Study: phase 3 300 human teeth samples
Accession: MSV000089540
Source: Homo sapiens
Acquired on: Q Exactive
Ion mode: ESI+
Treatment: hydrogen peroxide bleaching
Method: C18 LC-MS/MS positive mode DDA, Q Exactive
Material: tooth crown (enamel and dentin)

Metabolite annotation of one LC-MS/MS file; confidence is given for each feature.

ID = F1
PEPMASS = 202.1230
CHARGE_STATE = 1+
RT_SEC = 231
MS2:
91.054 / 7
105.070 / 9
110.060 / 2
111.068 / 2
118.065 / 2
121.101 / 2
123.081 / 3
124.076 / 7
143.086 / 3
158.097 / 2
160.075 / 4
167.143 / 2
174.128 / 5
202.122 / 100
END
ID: Ion formula C13H16NO+; adduct and structure open. (p = 0.96).
Peaks:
  202.122 = precursor
  174.128 = C12H16N+ (loss of CO)
  158.097 = C11H12N+ (loss of C2H4O)
  143.086 = C11H11+ (loss of C2H5NO)
  124.076 = C7H10NO+ (loss of C6H6)
  123.081 = C8H11O+ (loss of C5H5N)
  121.101 = C9H13+ (loss of C4H3NO)
  118.065 = C8H8N+ (loss of C5H8O)
  110.060 = C6H8NO+ (loss of C7H8)
  105.070 = C8H9+ (loss of C5H7NO)
  91.054 = C7H7+

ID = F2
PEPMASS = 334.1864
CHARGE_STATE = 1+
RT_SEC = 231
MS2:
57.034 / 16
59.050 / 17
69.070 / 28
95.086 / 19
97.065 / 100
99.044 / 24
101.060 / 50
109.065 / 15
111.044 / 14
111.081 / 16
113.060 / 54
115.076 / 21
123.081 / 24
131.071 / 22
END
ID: Ion formula C15H28NO7+; adduct and structure open. (p = 0.98).
Peaks:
  131.071 = C6H11O3+
  123.081 = C8H11O+
  115.076 = C6H11O2+
  113.060 = C6H9O2+
  111.081 = C7H11O+
  111.044 = C6H7O2+
  109.065 = C7H9O+
  101.060 = C5H9O2+
  99.044 = C5H7O2+
  97.065 = C6H9O+
  95.086 = C7H11+
  69.070 = C5H9+
  59.050 = C3H7O+
  57.034 = C3H5O+

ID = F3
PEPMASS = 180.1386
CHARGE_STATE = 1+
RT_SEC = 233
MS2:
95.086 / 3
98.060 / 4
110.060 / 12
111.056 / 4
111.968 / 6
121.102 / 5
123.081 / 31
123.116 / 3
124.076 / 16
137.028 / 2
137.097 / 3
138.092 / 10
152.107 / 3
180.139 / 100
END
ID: Ion formula C11H18NO+; adduct and structure open. (p = 1.00).
Peaks:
  180.139 = precursor
  152.107 = C9H14NO+ (loss of C2H4)
  138.092 = C8H12NO+ (loss of C3H6)
  137.097 = C9H13O+ (loss of C2H5N)
  124.076 = C7H10NO+ (loss of C4H8)
  123.116 = C9H15+ (loss of C2H3NO)
  123.081 = C8H11O+ (loss of C3H7N)
  121.102 = C9H13+ (loss of C2H5NO)
  110.060 = C6H8NO+ (loss of C5H10)
  98.060 = C5H8NO+ (loss of C6H10)
  95.086 = C7H11+ (loss of C4H7NO)

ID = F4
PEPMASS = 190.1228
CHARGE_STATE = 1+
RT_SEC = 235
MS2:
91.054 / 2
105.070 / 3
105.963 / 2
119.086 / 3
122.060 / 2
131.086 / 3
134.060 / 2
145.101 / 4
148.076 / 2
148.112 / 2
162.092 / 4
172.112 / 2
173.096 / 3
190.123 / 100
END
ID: Likely formula C12H15NO ([M+H]+, ion C12H16NO+). (p = 0.72).
Peaks:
  190.123 = precursor
  173.096 = C12H13O+ (loss of NH3)
  172.112 = C12H14N+ (loss of H2O)
  162.092 = C10H12NO+ (loss of C2H4)
  148.112 = C10H14N+ (loss of C2H2O)
  148.076 = C9H10NO+ (loss of C3H6)
  145.101 = C11H13+ (loss of CH3NO)
  134.060 = C8H8NO+ (loss of C4H8)
  131.086 = C10H11+ (loss of C2H5NO)
  122.060 = C7H8NO+ (loss of C5H8)
  119.086 = C9H11+ (loss of C3H5NO)
  105.070 = C8H9+ (loss of C4H7NO)
  91.054 = C7H7+ (loss of C5H9NO)

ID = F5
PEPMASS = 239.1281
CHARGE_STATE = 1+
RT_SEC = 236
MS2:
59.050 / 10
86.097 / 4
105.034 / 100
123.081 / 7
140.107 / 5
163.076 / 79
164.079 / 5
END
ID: Likely formula C13H18O4 ([M+H]+, ion C13H19O4+). (p = 0.96).
Peaks:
  163.076 = C10H11O2+ (loss of C3H8O2)
  123.081 = C8H11O+
  105.034 = C7H5O+
  59.050 = C3H7O+
Candidates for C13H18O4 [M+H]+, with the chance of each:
  0.14 2-[2-(2-methoxyethoxy)ethoxy]-1-phenylethanone, COCCOCCOCC(=O)c1ccccc1
  0.09 1-(2-hydroxypropoxy)propan-2-yl benzoate, CC(O)COCC(C)OC(=O)c1ccccc1
  0.77 not listed
